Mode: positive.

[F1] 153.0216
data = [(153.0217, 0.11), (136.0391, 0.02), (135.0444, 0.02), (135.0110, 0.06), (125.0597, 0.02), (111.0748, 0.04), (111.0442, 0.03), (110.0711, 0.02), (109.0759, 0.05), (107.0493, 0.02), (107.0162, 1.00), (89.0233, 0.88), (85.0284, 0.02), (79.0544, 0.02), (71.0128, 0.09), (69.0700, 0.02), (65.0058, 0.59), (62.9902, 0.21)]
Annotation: Likely formula C4H8O4S ([M+H]+, ion C4H9O4S+). Retention time: 2.3 min.
Annotated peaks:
  62.9902 = CH3OS+ (C3H6O3 lost)
  65.0058 = CH5OS+ (C3H4O3 lost)
  71.0128 = C3H3O2+ (CH6O2S lost)
  89.0233 = C3H5O3+ (CH4OS lost)
  107.0162 = C3H7O2S+ (CH2O2 lost)
  135.0110 = C4H7O3S+ (H2O lost)
  153.0217 = C4H9O4S+ precursor
Structure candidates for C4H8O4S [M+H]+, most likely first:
  2-hydroxy-3-methylsulfinylpropanoic acid, C[S+]([O-])CC(O)C(=O)O (in silico) 0.20
  3-Hydroxy-3-(methyl-sulphinyl)-propanoic acid, C[S+]([O-])C(O)CC(=O)O 0.05
  other 0.75

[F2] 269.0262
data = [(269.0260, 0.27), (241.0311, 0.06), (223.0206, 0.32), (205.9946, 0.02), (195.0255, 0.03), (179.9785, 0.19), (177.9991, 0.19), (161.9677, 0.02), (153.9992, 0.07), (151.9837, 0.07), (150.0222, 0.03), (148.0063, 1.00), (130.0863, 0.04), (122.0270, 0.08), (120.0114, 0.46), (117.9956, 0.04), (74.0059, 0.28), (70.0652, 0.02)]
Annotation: Likely formula C7H12N2O5S2 ([M+H]+, ion C7H13N2O5S2+). Retention time: 2.3 min.
Annotated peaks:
  74.0059 = C2H4NS+
  117.9956 = C3H4NO2S+
  120.0114 = C3H6NO2S+
  122.0270 = C3H8NO2S+
  148.0063 = C4H6NO3S+
  151.9837 = C3H6NO2S2+
  153.9992 = C3H8NO2S2+
  177.9991 = C5H8NO2S2+ (C2H5NO3 lost)
  179.9785 = C4H6NO3S2+ (C3H7NO2 lost)
  223.0206 = C6H11N2O3S2+ (CH2O2 lost)
  241.0311 = C6H13N2O4S2+ (CO lost)
  269.0260 = C7H13N2O5S2+ precursor
Structure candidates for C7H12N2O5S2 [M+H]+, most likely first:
  NC(CSSCC(NC=O)C(=O)O)C(=O)O (in silico) 0.16
  other 0.84

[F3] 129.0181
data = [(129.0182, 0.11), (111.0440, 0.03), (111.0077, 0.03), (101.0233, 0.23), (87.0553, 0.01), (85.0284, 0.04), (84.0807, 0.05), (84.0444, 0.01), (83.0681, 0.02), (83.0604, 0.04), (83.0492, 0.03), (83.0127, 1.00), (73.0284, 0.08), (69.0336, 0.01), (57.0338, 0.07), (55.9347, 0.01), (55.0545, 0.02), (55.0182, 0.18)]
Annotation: Composition C5H5O4+; not identified further. Retention time: 2.3 min.
Annotated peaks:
  55.0182 = C3H3O+ (C2H2O3 lost)
  57.0338 = C3H5O+ (C2O3 lost)
  73.0284 = C3H5O2+ (C2O2 lost)
  83.0127 = C4H3O2+ (CH2O2 lost)
  85.0284 = C4H5O2+ (CO2 lost)
  101.0233 = C4H5O3+ (CO lost)
  129.0182 = C5H5O4+ precursor

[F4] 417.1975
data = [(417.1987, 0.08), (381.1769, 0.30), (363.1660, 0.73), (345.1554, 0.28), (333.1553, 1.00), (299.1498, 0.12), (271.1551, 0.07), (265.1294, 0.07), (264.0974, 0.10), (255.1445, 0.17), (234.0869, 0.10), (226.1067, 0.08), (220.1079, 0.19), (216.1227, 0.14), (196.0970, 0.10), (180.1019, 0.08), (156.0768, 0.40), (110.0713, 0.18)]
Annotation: Likely formula C17H28N4O8 ([M+H]+, ion C17H29N4O8+). Class: Carboxylic acids and derivatives. Retention time: 2.3 min.
Annotated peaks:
  110.0713 = C5H8N3+
  156.0768 = C6H10N3O2+
  180.1019 = C10H14NO2+
  196.0970 = C10H14NO3+
  216.1227 = C10H18NO4+
  220.1079 = C11H14N3O2+
  226.1067 = C11H16NO4+
  255.1445 = C11H19N4O3+
  265.1294 = C12H17N4O3+
  271.1551 = C15H19N4O+
  363.1660 = C17H23N4O5+ (3 H2O lost)
  381.1769 = C17H25N4O6+ (2 H2O lost)
  417.1987 = C17H29N4O8+ precursor
Structure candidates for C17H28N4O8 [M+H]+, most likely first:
  CC(C)C(NCC(=O)C(O)C(O)C(O)CO)C(=O)NC(Cc1cnc[nH]1)C(=O)O (in silico) 0.09
  CC(C)C(NCC1(O)OCC(O)C(O)C1O)C(=O)NC(Cc1cnc[nH]1)C(=O)O 0.08
  CC(C)C(NCC1(O)OC(CO)C(O)C1O)C(=O)NC(Cc1cnc[nH]1)C(=O)O 0.06
  other 0.77

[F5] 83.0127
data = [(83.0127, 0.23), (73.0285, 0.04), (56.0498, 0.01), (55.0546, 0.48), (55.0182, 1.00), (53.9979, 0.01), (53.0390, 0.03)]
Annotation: Composition C4H3O2+; not identified further. Retention time: 2.3 min.
Annotated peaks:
  55.0182 = C3H3O+ (CO lost)
  83.0127 = C4H3O2+ precursor
Structure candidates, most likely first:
  Succinic acid, O=C(O)CCC(=O)O as [M+H-2H2O]+ 0.22
  Succinic anhydride, O=C1CCC(=O)O1 as [M+H-H2O]+ 0.06
  other 0.72

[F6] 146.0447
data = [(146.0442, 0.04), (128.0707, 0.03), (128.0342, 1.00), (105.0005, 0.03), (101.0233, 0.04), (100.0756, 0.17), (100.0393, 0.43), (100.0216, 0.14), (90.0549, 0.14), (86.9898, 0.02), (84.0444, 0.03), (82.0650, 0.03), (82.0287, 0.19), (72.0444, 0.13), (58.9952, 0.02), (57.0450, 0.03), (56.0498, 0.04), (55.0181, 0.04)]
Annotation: Composition C5H8NO4+; not identified further. Retention time: 2.3 min.
Annotated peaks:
  72.0444 = C3H6NO+ (C2H2O3 lost)
  82.0287 = C4H4NO+ (CH2O2 + H2O lost)
  90.0549 = C3H8NO2+ (C2O2 lost)
  100.0393 = C4H6NO2+ (CH2O2 lost)
  128.0342 = C5H6NO3+ (H2O lost)
  146.0442 = C5H8NO4+ precursor

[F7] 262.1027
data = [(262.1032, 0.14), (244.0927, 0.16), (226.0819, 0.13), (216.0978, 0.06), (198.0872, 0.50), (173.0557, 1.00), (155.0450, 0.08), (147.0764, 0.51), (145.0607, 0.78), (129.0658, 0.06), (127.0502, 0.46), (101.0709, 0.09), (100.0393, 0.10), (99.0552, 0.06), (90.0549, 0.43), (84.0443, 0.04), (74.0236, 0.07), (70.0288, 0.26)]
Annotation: Likely formula C9H15N3O6 ([M+H]+, ion C9H16N3O6+). Retention time: 2.4 min.
Annotated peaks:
  70.0288 = C3H4NO+
  74.0236 = C2H4NO2+
  84.0443 = C4H6NO+
  90.0549 = C3H8NO2+
  99.0552 = C4H7N2O+
  100.0393 = C4H6NO2+
  101.0709 = C4H9N2O+
  127.0502 = C5H7N2O2+
  129.0658 = C5H9N2O2+
  145.0607 = C5H9N2O3+
  147.0764 = C5H11N2O3+
  155.0450 = C6H7N2O3+
  173.0557 = C6H9N2O4+ (C3H7NO2 lost)
  198.0872 = C8H12N3O3+ (CH2O2 + H2O lost)
  216.0978 = C8H14N3O4+ (CH2O2 lost)
  226.0819 = C9H12N3O4+ (2 H2O lost)
  244.0927 = C9H14N3O5+ (H2O lost)
  262.1032 = C9H16N3O6+ precursor
Structure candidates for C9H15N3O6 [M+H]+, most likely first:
  CC(NC(=O)CNC(=O)CC(N)C(=O)O)C(=O)O (in silico) 0.07
  Asp-Gly-Ala, CC(NC(=O)CNC(=O)C(N)CC(=O)O)C(=O)O 0.05
  other 0.88

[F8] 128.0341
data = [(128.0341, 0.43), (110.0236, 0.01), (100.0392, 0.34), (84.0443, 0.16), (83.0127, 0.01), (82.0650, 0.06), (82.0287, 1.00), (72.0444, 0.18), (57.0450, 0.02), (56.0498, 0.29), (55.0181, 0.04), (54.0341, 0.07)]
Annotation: Composition C5H6NO3+; not identified further. Retention time: 2.4 min.
Annotated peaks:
  54.0341 = C3H4N+ (C2H2O3 lost)
  56.0498 = C3H6N+ (C2O3 lost)
  72.0444 = C3H6NO+ (C2O2 lost)
  82.0287 = C4H4NO+ (CH2O2 lost)
  84.0443 = C4H6NO+ (CO2 lost)
  100.0392 = C4H6NO2+ (CO lost)
  128.0341 = C5H6NO3+ precursor

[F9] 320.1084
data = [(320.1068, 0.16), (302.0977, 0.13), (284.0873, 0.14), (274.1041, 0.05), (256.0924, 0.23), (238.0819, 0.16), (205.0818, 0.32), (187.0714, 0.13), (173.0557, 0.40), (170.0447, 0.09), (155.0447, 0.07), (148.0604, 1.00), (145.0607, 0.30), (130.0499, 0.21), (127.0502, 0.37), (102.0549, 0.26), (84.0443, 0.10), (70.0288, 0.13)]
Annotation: Likely formula C11H17N3O8 ([M+H]+, ion C11H18N3O8+). Retention time: 2.4 min.
Annotated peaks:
  70.0288 = C3H4NO+
  84.0443 = C4H6NO+
  102.0549 = C4H8NO2+
  127.0502 = C5H7N2O2+
  130.0499 = C5H8NO3+
  145.0607 = C5H9N2O3+
  148.0604 = C5H10NO4+
  155.0447 = C6H7N2O3+
  170.0447 = C7H8NO4+
  173.0557 = C6H9N2O4+
  187.0714 = C7H11N2O4+
  205.0818 = C7H13N2O5+
  238.0819 = C10H12N3O4+ (CH6O4 lost)
  256.0924 = C10H14N3O5+ (CH2O2 + H2O lost)
  274.1041 = C10H16N3O6+ (CH2O2 lost)
  284.0873 = C11H14N3O6+ (2 H2O lost)
  302.0977 = C11H16N3O7+ (H2O lost)
  320.1068 = C11H18N3O8+ precursor
Structure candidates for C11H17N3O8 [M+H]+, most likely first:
  Asp-Gly-Glu, NC(CC(=O)O)C(=O)NCC(=O)NC(CCC(=O)O)C(=O)O 0.26
  NC(CC(=O)NCC(=O)NC(CCC(=O)O)C(=O)O)C(=O)O (in silico) 0.04
  other 0.70

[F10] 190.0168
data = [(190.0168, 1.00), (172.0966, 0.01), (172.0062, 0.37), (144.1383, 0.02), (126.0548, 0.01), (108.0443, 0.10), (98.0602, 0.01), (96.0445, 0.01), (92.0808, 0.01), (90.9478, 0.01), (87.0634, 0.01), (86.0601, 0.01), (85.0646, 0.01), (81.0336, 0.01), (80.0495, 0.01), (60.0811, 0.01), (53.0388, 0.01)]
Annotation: Likely formula C6H7NO4S ([M+H]+, ion C6H8NO4S+). Retention time: 2.4 min.
Annotated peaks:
  108.0443 = C6H6NO+ (H2O3S lost)
  172.0062 = C6H6NO3S+ (H2O lost)
  190.0168 = C6H8NO4S+ precursor

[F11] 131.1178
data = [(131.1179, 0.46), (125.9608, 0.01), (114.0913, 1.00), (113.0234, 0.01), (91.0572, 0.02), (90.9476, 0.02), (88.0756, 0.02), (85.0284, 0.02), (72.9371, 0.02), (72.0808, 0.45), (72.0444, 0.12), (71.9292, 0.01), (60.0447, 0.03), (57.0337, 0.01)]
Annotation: Best structure, with high confidence: N-acetylputrescine, CC(=O)NCCCCN (C6H14N2O, [M+H]+). Class: Carboximidic acids and derivatives. Retention time: 2.4 min.
Annotated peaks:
  72.0444 = C3H6NO+ (C3H9N lost)
  72.0808 = C4H10N+ (C2H5NO lost)
  114.0913 = C6H12NO+ (NH3 lost)
  131.1179 = C6H15N2O+ precursor
Structure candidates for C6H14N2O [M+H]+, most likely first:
  N-acetylputrescine, CC(=O)NCCCCN 0.99
  other 0.01

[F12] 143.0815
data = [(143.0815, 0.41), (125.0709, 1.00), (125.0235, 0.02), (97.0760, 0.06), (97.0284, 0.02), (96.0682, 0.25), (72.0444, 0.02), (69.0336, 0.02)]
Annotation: Composition C6H11N2O2+; not identified further. Retention time: 2.4 min.
Annotated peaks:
  97.0760 = C5H9N2+ (CH2O2 lost)
  125.0709 = C6H9N2O+ (H2O lost)
  143.0815 = C6H11N2O2+ precursor

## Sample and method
Organism or sample type: Homo sapiens
Preparation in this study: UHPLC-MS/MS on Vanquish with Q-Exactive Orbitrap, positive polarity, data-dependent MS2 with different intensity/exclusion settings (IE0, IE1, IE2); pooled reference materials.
Treatment: nonsmokers
Material: urine
Method: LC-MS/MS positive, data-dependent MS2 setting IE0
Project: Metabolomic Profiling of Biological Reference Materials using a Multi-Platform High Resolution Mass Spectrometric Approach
